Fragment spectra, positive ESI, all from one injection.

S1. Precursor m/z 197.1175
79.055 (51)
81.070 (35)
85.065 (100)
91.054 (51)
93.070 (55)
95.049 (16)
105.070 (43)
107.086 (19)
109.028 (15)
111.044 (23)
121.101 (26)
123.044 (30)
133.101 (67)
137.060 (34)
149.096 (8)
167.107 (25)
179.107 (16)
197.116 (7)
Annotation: The ion is C11H17O3+. Elutes at 680 s.
Peak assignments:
  m/z 197.116 C11H17O3+ (precursor)
  m/z 179.107 C11H15O2+
  m/z 167.107 C10H15O2+
  m/z 149.096 C10H13O+
  m/z 137.060 C8H9O2+
  m/z 133.101 C10H13+
  m/z 123.044 C7H7O2+
  m/z 121.101 C9H13+
  m/z 111.044 C6H7O2+
  m/z 109.028 C6H5O2+
  m/z 107.086 C8H11+
  m/z 105.070 C8H9+
  m/z 95.049 C6H7O+
  m/z 93.070 C7H9+
  m/z 91.054 C7H7+
  m/z 85.065 C5H9O+
  m/z 81.070 C6H9+
  m/z 79.055 C6H7+

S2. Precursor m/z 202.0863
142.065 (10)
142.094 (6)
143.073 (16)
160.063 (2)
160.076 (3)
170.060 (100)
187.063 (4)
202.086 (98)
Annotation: The ion is C12H12NO2+. Elutes at 695 s.
Peak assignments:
  m/z 202.086 C12H12NO2+ (precursor)
  m/z 170.060 C11H8NO+
  m/z 143.073 C10H9N+•
  m/z 142.065 C10H8N+

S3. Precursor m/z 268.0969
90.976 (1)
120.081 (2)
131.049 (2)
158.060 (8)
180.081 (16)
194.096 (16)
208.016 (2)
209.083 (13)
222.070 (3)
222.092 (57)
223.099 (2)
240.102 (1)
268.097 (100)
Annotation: Likely formula C16H13NO3 ([M+H]+, ion C16H14NO3+). Elutes at 682 s.
Peak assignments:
  m/z 268.097 C16H14NO3+ (precursor)
  m/z 222.092 C15H12NO+
  m/z 209.083 C14H11NO+•
  m/z 194.096 C14H12N+
  m/z 180.081 C13H10N+
  m/z 158.060 C10H8NO+

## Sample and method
Sample origin: Serratia plymuthica
Acquired on: Q-Exactive
Preparation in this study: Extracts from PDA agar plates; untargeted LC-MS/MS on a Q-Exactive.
Treatment: monoculture
Medium: PDA agar
Data set: Fusarium - Serratia Interaction
